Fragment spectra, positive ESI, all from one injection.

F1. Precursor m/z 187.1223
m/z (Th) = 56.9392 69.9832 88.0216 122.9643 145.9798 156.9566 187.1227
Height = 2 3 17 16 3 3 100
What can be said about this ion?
Not annotated. Observed at 7.7 min.

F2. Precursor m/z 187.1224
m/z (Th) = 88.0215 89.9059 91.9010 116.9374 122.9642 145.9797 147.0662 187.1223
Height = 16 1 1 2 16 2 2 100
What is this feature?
Unassigned. Observed at 8.4 min.

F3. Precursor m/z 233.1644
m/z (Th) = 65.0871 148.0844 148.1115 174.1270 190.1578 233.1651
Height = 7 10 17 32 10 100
label = - - [C10H14N+] [C12H16N+] [C13H20N+] [precursor]
Which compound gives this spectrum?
Composition C14H21N2O+; not identified further. Observed at 8.6 min.

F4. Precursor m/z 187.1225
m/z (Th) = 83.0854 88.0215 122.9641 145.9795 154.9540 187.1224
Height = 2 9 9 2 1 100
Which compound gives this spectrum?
Not annotated. Observed at 8.7 min.

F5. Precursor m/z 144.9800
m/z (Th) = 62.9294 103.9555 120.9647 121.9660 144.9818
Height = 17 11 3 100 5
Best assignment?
No confident match or formula. Observed at 9.6 min.

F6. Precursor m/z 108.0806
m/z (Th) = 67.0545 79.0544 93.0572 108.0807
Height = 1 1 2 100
label = [C5H7+] [C6H7+] [C6H7N+•] [precursor]
What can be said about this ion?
Composition C7H10N+; not identified further. Observed at 9.6 min.

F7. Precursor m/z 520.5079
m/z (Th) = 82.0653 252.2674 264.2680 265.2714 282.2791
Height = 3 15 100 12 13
label = - [C17H34N+] [C18H34N+] - [C18H36NO+]
What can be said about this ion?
Lipid: Cer 18:1;O2/16:0 (C34H67NO3, [M+H-H2O]+). Double-bond positions are not determined. Observed at 10.4 min.

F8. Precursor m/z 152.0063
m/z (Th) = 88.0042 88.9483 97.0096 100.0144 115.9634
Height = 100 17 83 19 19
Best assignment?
Not annotated. Observed at 11.5 min.

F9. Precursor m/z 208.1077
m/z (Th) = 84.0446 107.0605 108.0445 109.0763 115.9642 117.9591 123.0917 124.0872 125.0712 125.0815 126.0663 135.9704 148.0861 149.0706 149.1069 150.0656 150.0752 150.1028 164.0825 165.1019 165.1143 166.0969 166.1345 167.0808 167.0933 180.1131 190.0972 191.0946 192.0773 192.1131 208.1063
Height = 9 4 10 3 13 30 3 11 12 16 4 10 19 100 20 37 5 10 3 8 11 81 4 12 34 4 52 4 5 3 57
label = [C4H6NO+] [C6H7N2+] [C6H6NO+] - - - - [C6H10N3+] [C6H9N2O+] - - - [C8H10N3+] [C8H9N2O+] [C9H13N2+] [C7H8N3O+] - [C8H12N3+] - [C9H13N2O+] - [C8H12N3O+] - [C8H11N2O2+] [C9H13NO2+•] - [C10H12N3O+] - [C9H10N3O2+] - [precursor]
What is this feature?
Ion C10H14N3O2+, likely [M+H]+ of C10H13N3O2; structure open. Observed at 11.8 min.

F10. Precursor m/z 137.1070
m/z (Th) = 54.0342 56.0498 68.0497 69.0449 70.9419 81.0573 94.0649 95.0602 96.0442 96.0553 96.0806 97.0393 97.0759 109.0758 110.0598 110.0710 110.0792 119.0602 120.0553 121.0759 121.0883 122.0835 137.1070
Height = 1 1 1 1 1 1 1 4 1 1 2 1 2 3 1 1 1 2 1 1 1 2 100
label = [C3H4N+] [C3H6N+] [C4H6N+] [C3H5N2+] - - [C6H8N+] [C5H7N2+] - - [C6H10N+] - [C5H9N2+] [C6H9N2+] - - - - - [C7H9N2+] [C8H11N+•] [C7H10N2+•] [precursor]
Annotation?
Composition C8H13N2+; not identified further. Class: Diazines. Observed at 11.8 min.

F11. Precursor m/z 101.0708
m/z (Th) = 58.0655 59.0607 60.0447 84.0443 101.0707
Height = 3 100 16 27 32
label = - [C2H7N2+] [C2H6NO+] [C4H6NO+] [precursor]
Identity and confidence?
Ion C4H9N2O+, likely [M+H]+ of C4H8N2O; structure open. Observed at 11.8 min.

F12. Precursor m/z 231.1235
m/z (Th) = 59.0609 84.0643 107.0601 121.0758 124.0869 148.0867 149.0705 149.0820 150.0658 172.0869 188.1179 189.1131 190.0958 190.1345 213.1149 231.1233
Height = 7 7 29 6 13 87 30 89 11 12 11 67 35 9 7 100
label = [C2H7N2+] - [C6H7N2+] [C7H9N2+] [C6H10N3+] [C8H10N3+] [C8H9N2O+] [C7H9N4+] [C7H8N3O+] [C10H10N3+] [C11H14N3+] [C10H13N4+] - - - [precursor]
Identity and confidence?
Composition C12H15N4O+; not identified further. Observed at 11.8 min.

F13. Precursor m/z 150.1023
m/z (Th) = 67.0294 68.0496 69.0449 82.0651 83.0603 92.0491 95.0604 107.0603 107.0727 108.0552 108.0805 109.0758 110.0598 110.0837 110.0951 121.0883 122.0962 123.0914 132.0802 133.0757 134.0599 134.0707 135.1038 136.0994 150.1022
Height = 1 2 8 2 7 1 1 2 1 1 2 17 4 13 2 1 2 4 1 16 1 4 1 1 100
label = [C3H3N2+] [C4H6N+] [C3H5N2+] [C5H8N+] [C4H7N2+] [C6H6N+] [C5H7N2+] [C6H7N2+] - [C5H6N3+] [C7H10N+] [C6H9N2+] - - - - - [C7H11N2+] - [C8H9N2+] - [C7H8N3+] - - [precursor]
What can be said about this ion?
Composition C8H12N3+; not identified further. Observed at 11.8 min.

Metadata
Organism: Rattus norvegicus
MS platform: Q Exactive
Method: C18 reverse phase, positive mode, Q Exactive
Extract: 50% MeOH
Material: cecum
Setting: site NY
Study: CMI - SEED - Cecum Metabolomics
Repository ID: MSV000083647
